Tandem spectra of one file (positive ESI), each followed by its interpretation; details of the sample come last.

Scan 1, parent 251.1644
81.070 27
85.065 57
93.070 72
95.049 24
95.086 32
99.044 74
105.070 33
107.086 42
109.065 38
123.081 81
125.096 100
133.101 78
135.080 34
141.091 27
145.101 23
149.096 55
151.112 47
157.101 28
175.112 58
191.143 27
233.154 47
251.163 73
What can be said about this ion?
Ion formula C15H23O3+; adduct and structure open. Eluted at 210 s.
Annotated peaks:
81.070 C6H9+
85.065 C5H9O+
93.070 C7H9+
95.049 C6H7O+
95.086 C7H11+
99.044 C5H7O2+
105.070 C8H9+
107.086 C8H11+
109.065 C7H9O+
123.081 C8H11O+
125.096 C8H13O+
133.101 C10H13+
135.080 C9H11O+
141.091 C8H13O2+
145.101 C11H13+
149.096 C10H13O+
151.112 C10H15O+
157.101 C12H13+
175.112 C12H15O+
191.143 C13H19O+
233.154 C15H21O2+
251.163 C15H23O3+ precursor

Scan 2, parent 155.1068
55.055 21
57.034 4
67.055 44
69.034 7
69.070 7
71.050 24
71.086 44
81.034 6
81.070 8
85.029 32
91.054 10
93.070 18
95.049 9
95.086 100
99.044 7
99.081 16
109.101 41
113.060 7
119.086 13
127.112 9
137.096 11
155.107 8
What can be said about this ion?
Ion formula C9H15O2+; adduct and structure open. Eluted at 212 s.
Annotated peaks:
55.055 C4H7+
57.034 C3H5O+
67.055 C5H7+
69.034 C4H5O+
69.070 C5H9+
71.050 C4H7O+
71.086 C5H11+
81.034 C5H5O+
81.070 C6H9+
85.029 C4H5O2+
91.054 C7H7+
93.070 C7H9+
95.049 C6H7O+
95.086 C7H11+
99.044 C5H7O2+
99.081 C6H11O+
109.101 C8H13+
113.060 C6H9O2+
119.086 C9H11+
127.112 C8H15O+
137.096 C9H13O+
155.107 C9H15O2+ precursor

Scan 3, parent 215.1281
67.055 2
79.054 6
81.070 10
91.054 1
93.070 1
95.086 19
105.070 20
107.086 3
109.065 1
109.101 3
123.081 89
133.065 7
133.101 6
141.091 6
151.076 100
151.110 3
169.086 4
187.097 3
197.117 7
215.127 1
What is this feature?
Ion formula C11H19O4+; adduct and structure open. Likely class: Fatty Acyls. May be an in-source fragment. Eluted at 213 s.
Annotated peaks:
79.054 C6H7+
81.070 C6H9+
95.086 C7H11+
105.070 C8H9+
123.081 C8H11O+
133.065 C9H9O+
133.101 C10H13+
141.091 C8H13O2+
151.076 C9H11O2+
169.086 C9H13O3+
197.117 C11H17O3+
215.127 C11H19O4+ precursor

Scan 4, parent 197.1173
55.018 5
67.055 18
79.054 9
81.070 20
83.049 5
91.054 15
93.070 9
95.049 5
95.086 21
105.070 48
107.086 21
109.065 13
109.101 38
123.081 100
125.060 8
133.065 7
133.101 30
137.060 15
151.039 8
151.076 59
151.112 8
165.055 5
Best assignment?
Ion formula C11H17O3+; adduct and structure open. Eluted at 214 s.
Annotated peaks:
55.018 C3H3O+
67.055 C5H7+
79.054 C6H7+
81.070 C6H9+
83.049 C5H7O+
91.054 C7H7+
93.070 C7H9+
95.049 C6H7O+
95.086 C7H11+
105.070 C8H9+
107.086 C8H11+
109.065 C7H9O+
109.101 C8H13+
123.081 C8H11O+
125.060 C7H9O2+
133.065 C9H9O+
133.101 C10H13+
137.060 C8H9O2+
151.076 C9H11O2+
151.112 C10H15O+

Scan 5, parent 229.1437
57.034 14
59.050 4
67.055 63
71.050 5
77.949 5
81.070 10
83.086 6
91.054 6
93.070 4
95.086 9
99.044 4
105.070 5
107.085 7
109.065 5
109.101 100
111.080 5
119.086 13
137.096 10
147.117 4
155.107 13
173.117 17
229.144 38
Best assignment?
C12H21O4+; most likely C12H20O4 as [M+H]+. No structure assigned. Eluted at 219 s.
Annotated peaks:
57.034 C3H5O+
59.050 C3H7O+
67.055 C5H7+
71.050 C4H7O+
81.070 C6H9+
83.086 C6H11+
91.054 C7H7+
95.086 C7H11+
105.070 C8H9+
107.085 C8H11+
109.065 C7H9O+
109.101 C8H13+
111.080 C7H11O+
119.086 C9H11+
137.096 C9H13O+
147.117 C11H15+
155.107 C9H15O2+
173.117 C9H17O3+
229.144 C12H21O4+ precursor

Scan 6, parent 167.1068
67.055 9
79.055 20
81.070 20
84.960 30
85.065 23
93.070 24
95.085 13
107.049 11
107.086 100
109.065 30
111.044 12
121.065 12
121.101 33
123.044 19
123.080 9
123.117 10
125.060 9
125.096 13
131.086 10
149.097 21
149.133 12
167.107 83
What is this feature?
Ion formula C10H15O2+; adduct and structure open. Eluted at 225 s.
Annotated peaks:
67.055 C5H7+
79.055 C6H7+
81.070 C6H9+
85.065 C5H9O+
93.070 C7H9+
95.085 C7H11+
107.049 C7H7O+
107.086 C8H11+
109.065 C7H9O+
111.044 C6H7O2+
121.065 C8H9O+
121.101 C9H13+
123.044 C7H7O2+
123.080 C8H11O+
123.117 C9H15+
125.060 C7H9O2+
125.096 C8H13O+
131.086 C10H11+
149.097 C10H13O+
167.107 C10H15O2+ precursor

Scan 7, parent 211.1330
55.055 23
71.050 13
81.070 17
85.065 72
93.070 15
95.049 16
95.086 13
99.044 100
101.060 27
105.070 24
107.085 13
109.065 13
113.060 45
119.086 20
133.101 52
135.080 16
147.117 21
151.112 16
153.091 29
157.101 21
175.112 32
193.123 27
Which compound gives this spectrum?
Ion formula C12H19O3+; adduct and structure open. Eluted at 226 s.
Annotated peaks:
55.055 C4H7+
71.050 C4H7O+
81.070 C6H9+
85.065 C5H9O+
93.070 C7H9+
95.049 C6H7O+
95.086 C7H11+
99.044 C5H7O2+
101.060 C5H9O2+
105.070 C8H9+
107.085 C8H11+
109.065 C7H9O+
113.060 C6H9O2+
119.086 C9H11+
133.101 C10H13+
135.080 C9H11O+
147.117 C11H15+
151.112 C10H15O+
153.091 C9H13O2+
157.101 C12H13+
175.112 C12H15O+
193.123 C12H17O2+

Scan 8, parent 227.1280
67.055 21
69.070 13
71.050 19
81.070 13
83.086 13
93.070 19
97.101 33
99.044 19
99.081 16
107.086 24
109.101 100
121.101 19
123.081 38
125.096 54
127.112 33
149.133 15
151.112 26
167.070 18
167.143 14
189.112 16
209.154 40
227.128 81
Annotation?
Ion formula C12H19O4+; adduct and structure open. May be an in-source fragment. Eluted at 227 s.
Annotated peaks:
67.055 C5H7+
69.070 C5H9+
71.050 C4H7O+
81.070 C6H9+
83.086 C6H11+
93.070 C7H9+
97.101 C7H13+
99.044 C5H7O2+
99.081 C6H11O+
107.086 C8H11+
109.101 C8H13+
121.101 C9H13+
123.081 C8H11O+
125.096 C8H13O+
127.112 C8H15O+
149.133 C11H17+
151.112 C10H15O+
167.070 C9H11O3+
189.112 C9H17O4+
227.128 C12H19O4+ precursor

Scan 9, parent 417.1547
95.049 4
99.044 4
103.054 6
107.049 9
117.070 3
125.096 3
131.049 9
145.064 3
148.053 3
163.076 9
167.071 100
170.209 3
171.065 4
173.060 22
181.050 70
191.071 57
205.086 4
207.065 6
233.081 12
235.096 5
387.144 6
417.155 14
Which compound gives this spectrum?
Ion formula C22H25O8+; adduct and structure open. Likely class: Furanoid lignans. Eluted at 228 s.
Annotated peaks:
99.044 C5H7O2+
103.054 C8H7+
107.049 C7H7O+
131.049 C9H7O+
163.076 C10H11O2+
167.071 C9H11O3+
173.060 C11H9O2+
181.050 C9H9O4+
191.071 C11H11O3+
205.086 C12H13O3+
207.065 C11H11O4+
233.081 C13H13O4+
235.096 C13H15O4+
387.144 C21H23O7+
417.155 C22H25O8+ precursor

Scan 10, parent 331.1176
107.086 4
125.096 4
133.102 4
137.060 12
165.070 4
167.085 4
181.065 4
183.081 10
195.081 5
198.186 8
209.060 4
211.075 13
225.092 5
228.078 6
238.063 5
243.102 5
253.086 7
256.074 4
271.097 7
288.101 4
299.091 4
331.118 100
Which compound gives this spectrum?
C18H19O6+; most likely C18H18O6 as [M+H]+. No structure assigned. Eluted at 231 s.
Annotated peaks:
107.086 C8H11+
125.096 C8H13O+
133.102 C10H13+
137.060 C8H9O2+
165.070 C13H9+
167.085 C13H11+
181.065 C13H9O+
183.081 C13H11O+
195.081 C14H11O+
209.060 C14H9O2+
211.075 C14H11O2+
225.092 C15H13O2+
228.078 C14H12O3+•
238.063 C15H10O3+•
243.102 C15H15O3+
253.086 C16H13O3+
256.074 C15H12O4+•
271.097 C16H15O4+
299.091 C17H15O5+
331.118 C18H19O6+ precursor

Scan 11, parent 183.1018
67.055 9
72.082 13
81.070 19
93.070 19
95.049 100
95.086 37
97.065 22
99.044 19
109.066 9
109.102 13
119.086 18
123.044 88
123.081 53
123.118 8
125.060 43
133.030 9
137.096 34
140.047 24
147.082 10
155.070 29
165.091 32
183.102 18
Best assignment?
Ion formula C10H15O3+; adduct and structure open. Eluted at 233 s.
Annotated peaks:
67.055 C5H7+
81.070 C6H9+
93.070 C7H9+
95.049 C6H7O+
95.086 C7H11+
97.065 C6H9O+
99.044 C5H7O2+
109.066 C7H9O+
109.102 C8H13+
119.086 C9H11+
123.044 C7H7O2+
123.081 C8H11O+
125.060 C7H9O2+
137.096 C9H13O+
140.047 C7H8O3+•
155.070 C8H11O3+
165.091 C10H13O2+
183.102 C10H15O3+ precursor

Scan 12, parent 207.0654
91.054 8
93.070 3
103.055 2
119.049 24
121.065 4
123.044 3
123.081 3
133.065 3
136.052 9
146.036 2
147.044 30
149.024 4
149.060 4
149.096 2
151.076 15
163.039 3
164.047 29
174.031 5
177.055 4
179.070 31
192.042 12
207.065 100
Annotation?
Level 3: related to the [M+H-H2O]+ ion of 3,4-Dimethoxycinnamic acid, COc1ccc(C=CC(=O)O)cc1OC, with +O (+15.9949 Da). That gives C11H11O4+. The formula is firmer than the structure. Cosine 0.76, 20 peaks. Eluted at 234 s.
Annotated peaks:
91.054 C7H7+
103.055 C8H7+
119.049 C8H7O+
121.065 C8H9O+
123.044 C7H7O2+
133.065 C9H9O+
136.052 C8H8O2+•
147.044 C9H7O2+
149.024 C8H5O3+
149.060 C9H9O2+
151.076 C9H11O2+
163.039 C9H7O3+
164.047 C9H8O3+•
177.055 C10H9O3+
179.070 C10H11O3+
192.042 C10H8O4+•
207.065 C11H11O4+ precursor

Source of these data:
Species: Homo sapiens
Acquired on: Q Exactive
Material: skin swab
Study: Pharm vs Control Skin study
Tags: Skin, Metabolomics, Drugs
Accession: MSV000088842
